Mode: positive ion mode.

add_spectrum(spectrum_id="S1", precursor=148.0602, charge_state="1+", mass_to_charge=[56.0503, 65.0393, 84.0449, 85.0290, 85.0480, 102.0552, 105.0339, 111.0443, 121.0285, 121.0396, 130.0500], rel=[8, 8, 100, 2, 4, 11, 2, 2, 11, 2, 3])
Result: The precursor loses H2O (water) to 130.0500, CH2O2 (formic acid (or H2O + CO)) to 102.0552. glutamic acid, C5H9NO4, [M+H]+, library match (level 2). SMILES NC(CCC(=O)O)C(=O)O. Observed at 431 s. Collision energy 55.

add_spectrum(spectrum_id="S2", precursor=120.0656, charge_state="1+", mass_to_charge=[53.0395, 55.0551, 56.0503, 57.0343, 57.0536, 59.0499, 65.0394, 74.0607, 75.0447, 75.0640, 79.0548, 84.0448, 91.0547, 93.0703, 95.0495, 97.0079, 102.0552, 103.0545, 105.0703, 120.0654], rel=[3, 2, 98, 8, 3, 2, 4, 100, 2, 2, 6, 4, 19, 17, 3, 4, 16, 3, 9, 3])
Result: Peaks explained: 74.0607 C3H8NO+, 56.0503 C3H6N+. Ion C4H10NO3+, likely [M+H]+ of C4H9NO3; structure open. Estimated probability 0.97. Observed at 443 s. Collision energy 55.
Ranked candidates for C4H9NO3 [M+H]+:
- threonine, CC(O)C(N)C(=O)O (16%)
- other (84%)

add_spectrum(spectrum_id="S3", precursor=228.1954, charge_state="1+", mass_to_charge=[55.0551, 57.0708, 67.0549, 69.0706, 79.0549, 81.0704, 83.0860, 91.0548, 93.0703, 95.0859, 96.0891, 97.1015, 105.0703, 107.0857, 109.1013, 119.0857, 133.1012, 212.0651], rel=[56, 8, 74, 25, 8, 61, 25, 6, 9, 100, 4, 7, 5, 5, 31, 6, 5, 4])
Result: Main product ions: 95.0859 C7H11+, 81.0704 C6H9+, 67.0549 C5H7+. Composition C13H26NO2+; not identified further. Estimated probability 1.00. Observed at 450 s. Collision energy 55.

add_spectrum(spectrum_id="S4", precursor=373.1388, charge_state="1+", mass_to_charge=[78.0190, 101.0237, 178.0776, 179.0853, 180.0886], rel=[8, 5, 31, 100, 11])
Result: Assigned ions: 179.0853 C14H11+, 101.0237 C4H5O3+, 78.0190 CH4NO3+. Ion C19H21N2O6+, likely [M+NH4]+ of C19H17NO6; structure open. Estimated probability 0.97. Observed at 464 s. Collision energy 55.
Ranked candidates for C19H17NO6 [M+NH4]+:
- O=C(O)CCC(=O)NOC(=O)OCC1c2ccccc2-c2ccccc21 (17%)
- O=C(O)CCC(=O)ONC(=O)OCC1c2ccccc2-c2ccccc21 (in silico) (6%)
- O=C(O)CCC(=O)NOC(=O)OCc1cccc2c1Cc1ccccc1-2 (3%)
- other (74%)

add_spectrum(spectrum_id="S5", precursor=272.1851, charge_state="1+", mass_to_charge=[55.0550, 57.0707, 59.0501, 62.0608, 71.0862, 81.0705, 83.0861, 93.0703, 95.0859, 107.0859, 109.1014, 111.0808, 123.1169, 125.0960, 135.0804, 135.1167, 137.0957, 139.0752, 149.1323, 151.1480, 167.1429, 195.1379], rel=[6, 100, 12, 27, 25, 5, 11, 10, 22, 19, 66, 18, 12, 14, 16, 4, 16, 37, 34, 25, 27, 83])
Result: Fragments: 195.1379 C12H19O2+, 139.0752 C8H11O2+, 109.1014 C8H13+, 57.0707 C4H9+. Composition C14H26NO4+; not identified further. Estimated probability 0.96. Observed at 474 s. Collision energy 55.

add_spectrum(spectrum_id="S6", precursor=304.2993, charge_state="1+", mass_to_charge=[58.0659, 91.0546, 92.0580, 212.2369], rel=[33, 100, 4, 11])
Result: Fragments: 212.2369 C14H30N+, 91.0546 C7H7+, 58.0659 C3H8N+. [M]+ of C21H38N: Benzododecinium, CCCCCCCCCCCC[N+](C)(C)Cc1ccccc1, or an isomer much like it. Estimated probability 0.97. Observed at 484 s. Collision energy 55.
Ranked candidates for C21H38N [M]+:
- Benzododecinium, CCCCCCCCCCCC[N+](C)(C)Cc1ccccc1 (97%)
- other (3%)

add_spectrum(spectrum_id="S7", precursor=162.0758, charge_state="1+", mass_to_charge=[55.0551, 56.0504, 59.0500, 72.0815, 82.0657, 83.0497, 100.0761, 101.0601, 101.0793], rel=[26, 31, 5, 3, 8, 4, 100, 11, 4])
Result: Fragments: 101.0601 C5H9O2+, 100.0761 C5H10NO+, 56.0504 C3H6N+, 55.0551 C4H7+. Ion C6H12NO4+, likely [M+H]+ of C6H11NO4; structure open. Estimated probability 0.99. Observed at 488 s. Collision energy 55.
Ranked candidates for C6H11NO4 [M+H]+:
- 5-(carboxyamino)pentanoic acid, O=C(O)CCCCNC(=O)O (18%)
- other (82%)

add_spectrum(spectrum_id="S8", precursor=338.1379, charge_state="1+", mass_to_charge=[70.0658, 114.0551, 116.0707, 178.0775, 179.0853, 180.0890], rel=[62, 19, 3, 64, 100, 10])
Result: Peaks explained: 179.0853 C14H11+, 114.0551 C5H8NO2+, 70.0658 C4H8N+. Composition C20H20NO4+; not identified further. Class: Fluorenes. Estimated probability 1.00. Observed at 509 s. Collision energy 55.

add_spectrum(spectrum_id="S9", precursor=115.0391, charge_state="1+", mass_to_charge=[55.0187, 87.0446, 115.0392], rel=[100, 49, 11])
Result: Fragment formulas: 87.0446 C4H7O2+, 55.0187 C3H3O+. Composition C5H7O3+; not identified further. Estimated probability 1.00. Observed at 519 s. Collision energy 55.
Ranked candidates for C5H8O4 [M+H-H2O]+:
- Glutaric acid, O=C(O)CCCC(=O)O (18%)
- 4-Methoxy-4-oxobutanoic acid, COC(=O)CCC(=O)O (5%)
- other (77%)

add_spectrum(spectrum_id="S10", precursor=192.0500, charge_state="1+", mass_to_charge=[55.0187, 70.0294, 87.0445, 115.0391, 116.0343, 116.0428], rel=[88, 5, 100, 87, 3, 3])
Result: Assigned ions: 115.0391 C5H7O3+, 87.0445 C4H7O2+, 70.0294 C3H4NO+, 55.0187 C3H3O+. Composition C6H10NO6+; not identified further. Estimated probability 1.00. Observed at 519 s. Collision energy 55.

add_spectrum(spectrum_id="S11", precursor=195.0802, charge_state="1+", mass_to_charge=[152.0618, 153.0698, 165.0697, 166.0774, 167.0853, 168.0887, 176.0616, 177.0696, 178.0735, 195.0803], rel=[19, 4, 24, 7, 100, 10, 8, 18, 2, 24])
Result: Fragments: 167.0853 C13H11+, 165.0697 C13H9+. Composition C14H11O+; not identified further. Estimated probability 1.00. Observed at 522 s. Collision energy 55.

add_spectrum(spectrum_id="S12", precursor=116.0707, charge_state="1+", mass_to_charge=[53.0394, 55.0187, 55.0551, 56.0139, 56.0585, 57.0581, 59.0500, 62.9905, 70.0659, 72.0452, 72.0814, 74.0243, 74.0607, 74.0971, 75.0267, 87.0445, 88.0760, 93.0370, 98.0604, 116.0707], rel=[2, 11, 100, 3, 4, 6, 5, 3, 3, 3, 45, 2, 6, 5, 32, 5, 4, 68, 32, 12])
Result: Peaks explained: 98.0604 C5H8NO+, 87.0445 C4H7O2+, 74.0607 C3H8NO+, 72.0814 C4H10N+, 55.0551 C4H7+, 55.0187 C3H3O+. Composition C5H10NO2+; not identified further. May be an in-source fragment. Estimated probability 0.99. Observed at 536 s. Collision energy 55.

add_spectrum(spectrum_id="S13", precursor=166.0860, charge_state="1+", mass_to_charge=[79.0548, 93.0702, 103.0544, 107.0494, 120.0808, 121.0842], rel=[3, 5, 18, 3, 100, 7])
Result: Losses: CH2O2 (formic acid (or H2O + CO)) to 120.0808. Marker ions: 120.0808 phenylalanine immonium. Phenylalanine, C9H11NO2, [M+H]+, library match (level 2). SMILES NC(Cc1ccccc1)C(=O)O. Observed at 560 s. Collision energy 55.

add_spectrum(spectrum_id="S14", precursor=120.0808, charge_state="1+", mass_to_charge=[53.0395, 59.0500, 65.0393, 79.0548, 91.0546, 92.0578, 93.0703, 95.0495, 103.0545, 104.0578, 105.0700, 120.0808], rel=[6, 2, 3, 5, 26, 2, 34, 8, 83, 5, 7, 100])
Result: Fragment formulas: 103.0545 C8H7+, 93.0703 C7H9+, 91.0546 C7H7+, 53.0395 C4H5+. Composition C8H10N+; not identified further. May be an in-source fragment. Estimated probability 1.00. Observed at 561 s. Collision energy 55.

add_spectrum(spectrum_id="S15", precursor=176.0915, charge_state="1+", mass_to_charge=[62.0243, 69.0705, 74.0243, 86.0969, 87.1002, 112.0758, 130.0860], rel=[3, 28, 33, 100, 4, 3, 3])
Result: Assigned ions: 86.0969 C5H12N+, 74.0243 C2H4NO2+, 69.0705 C5H9+. Ion C7H14NO4+, likely [M+H]+ of C7H13NO4; structure open. Estimated probability 0.99. Observed at 564 s. Collision energy 55.
Ranked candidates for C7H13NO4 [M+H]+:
- 2-(carboxyamino)-4-methylpentanoic acid, CC(C)CC(NC(=O)O)C(=O)O (in silico) (15%)
- 5,5-dihydroxy-4-(2-methylpropyl)-1,3-oxazolidin-2-one, CC(C)CC1NC(=O)OC1(O)O (3%)
- other (82%)

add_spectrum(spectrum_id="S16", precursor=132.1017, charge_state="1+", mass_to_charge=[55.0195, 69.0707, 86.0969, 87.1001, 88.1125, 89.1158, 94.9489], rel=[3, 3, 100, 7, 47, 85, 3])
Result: Fragment formulas: 88.1125 C5H14N+, 86.0969 C5H12N+. Ion C6H14NO2+, likely [M+H]+ of C6H13NO2; structure open. Estimated probability 0.98. Observed at 572 s. Collision energy 55.
Ranked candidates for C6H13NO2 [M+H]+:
- Leucine, CC(C)CC(N)C(=O)O (16%)
- Isoleucine, CCC(C)C(N)C(=O)O (8%)
- Norleucine, CCCCC(N)C(=O)O (5%)
- other (71%)

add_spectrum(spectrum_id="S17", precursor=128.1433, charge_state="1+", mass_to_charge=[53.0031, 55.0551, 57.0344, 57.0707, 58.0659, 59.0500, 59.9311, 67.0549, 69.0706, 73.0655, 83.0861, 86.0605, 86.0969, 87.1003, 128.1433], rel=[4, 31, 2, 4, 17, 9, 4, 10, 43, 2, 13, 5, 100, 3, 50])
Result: Peaks explained: 86.0969 C5H12N+, 69.0706 C5H9+, 55.0551 C4H7+. Ion C8H18N+, likely [M+H]+ of C8H17N; structure open. Estimated probability 0.91. Observed at 706 s. Collision energy 55.

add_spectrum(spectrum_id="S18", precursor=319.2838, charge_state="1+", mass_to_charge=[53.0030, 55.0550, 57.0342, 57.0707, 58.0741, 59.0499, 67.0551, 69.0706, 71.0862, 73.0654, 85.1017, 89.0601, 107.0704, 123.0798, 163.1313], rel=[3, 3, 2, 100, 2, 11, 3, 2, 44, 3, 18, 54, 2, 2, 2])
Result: Assigned ions: 71.0862 C5H11+, 57.0707 C4H9+. [M+H]+ of Triethylene Glycol Monododecyl Ether (C18H38O4); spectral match. CCCCCCCCCCCCOCCOCCOCCO Chain, branch and double-bond positions are not determined. Observed at 735 s. Collision energy 55.

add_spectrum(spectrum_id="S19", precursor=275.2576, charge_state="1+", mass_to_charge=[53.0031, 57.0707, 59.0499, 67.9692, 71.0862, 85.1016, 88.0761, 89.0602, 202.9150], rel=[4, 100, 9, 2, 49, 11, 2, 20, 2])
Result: Assigned ions: 85.1016 C6H13+, 71.0862 C5H11+, 57.0707 C4H9+. Ion C16H35O3+, likely [M+H]+ of C16H34O3; structure open. Estimated probability 0.99. Observed at 737 s. Collision energy 55.
Ranked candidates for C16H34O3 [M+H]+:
- 2-(2-dodecoxyethoxy)ethanol, CCCCCCCCCCCCOCCOCCO (43%)
- 1-(2-methoxyethoxymethoxy)dodecane, CCCCCCCCCCCCOCOCCOC (5%)
- CCCCCCCCCCCCOCOCC(C)O (in silico) (4%)
- CCCCCCCCCCCCOCOCCCO (in silico) (4%)
- other (44%)

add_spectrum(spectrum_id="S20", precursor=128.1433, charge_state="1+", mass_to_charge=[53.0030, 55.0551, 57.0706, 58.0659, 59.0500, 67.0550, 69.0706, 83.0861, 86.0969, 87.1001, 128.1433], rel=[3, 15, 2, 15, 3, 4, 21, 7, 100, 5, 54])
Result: Fragment formulas: 86.0969 C5H12N+, 69.0706 C5H9+, 58.0659 C3H8N+, 55.0551 C4H7+. Ion C8H18N+, likely [M+H]+ of C8H17N; structure open. Estimated probability 0.92. Observed at 763 s. Collision energy 55.

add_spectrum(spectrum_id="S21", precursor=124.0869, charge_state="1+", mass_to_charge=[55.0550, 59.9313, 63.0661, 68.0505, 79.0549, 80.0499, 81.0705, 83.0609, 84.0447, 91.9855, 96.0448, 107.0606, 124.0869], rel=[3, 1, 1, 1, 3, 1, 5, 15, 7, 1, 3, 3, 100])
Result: Main product ions: 107.0606 C6H7N2+, 83.0609 C4H7N2+. Composition C6H10N3+; not identified further. Estimated probability 1.00. Observed at 799 s. Collision energy 55.

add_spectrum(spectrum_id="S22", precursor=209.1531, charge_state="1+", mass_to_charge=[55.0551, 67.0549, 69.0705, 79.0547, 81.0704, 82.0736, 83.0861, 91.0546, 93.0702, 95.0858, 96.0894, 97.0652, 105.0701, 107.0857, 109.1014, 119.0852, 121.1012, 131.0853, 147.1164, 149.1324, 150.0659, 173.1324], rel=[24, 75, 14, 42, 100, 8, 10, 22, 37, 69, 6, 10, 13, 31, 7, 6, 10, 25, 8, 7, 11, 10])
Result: Fragment formulas: 107.0857 C8H11+, 95.0858 C7H11+, 93.0702 C7H9+, 81.0704 C6H9+, 79.0547 C6H7+, 67.0549 C5H7+. Composition C13H21O2+; not identified further. Estimated probability 1.00. Observed at 841 s. Collision energy 55.

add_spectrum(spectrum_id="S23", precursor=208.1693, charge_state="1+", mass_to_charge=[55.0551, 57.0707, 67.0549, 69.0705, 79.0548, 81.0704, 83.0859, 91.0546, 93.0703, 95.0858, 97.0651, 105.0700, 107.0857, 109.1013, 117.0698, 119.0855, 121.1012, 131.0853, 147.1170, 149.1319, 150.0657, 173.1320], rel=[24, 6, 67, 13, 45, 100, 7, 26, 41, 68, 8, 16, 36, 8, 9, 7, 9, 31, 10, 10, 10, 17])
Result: Assigned ions: 95.0858 C7H11+, 81.0704 C6H9+. Composition C13H22NO+; not identified further. Estimated probability 0.97. Observed at 842 s. Collision energy 55.

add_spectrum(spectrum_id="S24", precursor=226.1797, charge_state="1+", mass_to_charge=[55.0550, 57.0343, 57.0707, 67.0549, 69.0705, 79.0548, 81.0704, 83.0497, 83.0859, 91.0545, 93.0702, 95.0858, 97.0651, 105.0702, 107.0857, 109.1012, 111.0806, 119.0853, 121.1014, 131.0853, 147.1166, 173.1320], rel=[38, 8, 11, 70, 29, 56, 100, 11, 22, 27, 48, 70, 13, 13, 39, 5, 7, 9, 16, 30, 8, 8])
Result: Main product ions: 95.0858 C7H11+, 81.0704 C6H9+. Composition C13H24NO2+; not identified further. Estimated probability 1.00. Observed at 845 s. Collision energy 55.

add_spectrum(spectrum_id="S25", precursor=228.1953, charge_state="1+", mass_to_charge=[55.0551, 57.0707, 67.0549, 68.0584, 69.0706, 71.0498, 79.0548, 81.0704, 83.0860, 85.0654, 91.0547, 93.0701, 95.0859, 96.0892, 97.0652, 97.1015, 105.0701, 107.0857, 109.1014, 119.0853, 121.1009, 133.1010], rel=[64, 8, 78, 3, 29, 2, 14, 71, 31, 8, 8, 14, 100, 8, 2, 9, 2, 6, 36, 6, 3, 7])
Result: Peaks explained: 95.0859 C7H11+, 81.0704 C6H9+, 67.0549 C5H7+, 55.0551 C4H7+. Composition C13H26NO2+; not identified further. Estimated probability 1.00. Observed at 858 s. Collision energy 55.

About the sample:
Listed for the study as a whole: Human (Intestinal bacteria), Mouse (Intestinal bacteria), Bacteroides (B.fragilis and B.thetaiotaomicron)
MS platform: Thermo Q-Exactive HF
Method: Fmoc-derivatization-LC-HRMS
Time: 24 h
Material: microbial cells
Treatment: 13C-labelled inulin tracer
This injection: sample source: mouse feces
Study: Investigation of polyamine biosynthesis and metabolism in gut microbiome by stale isotope resolved metabolomics
Repository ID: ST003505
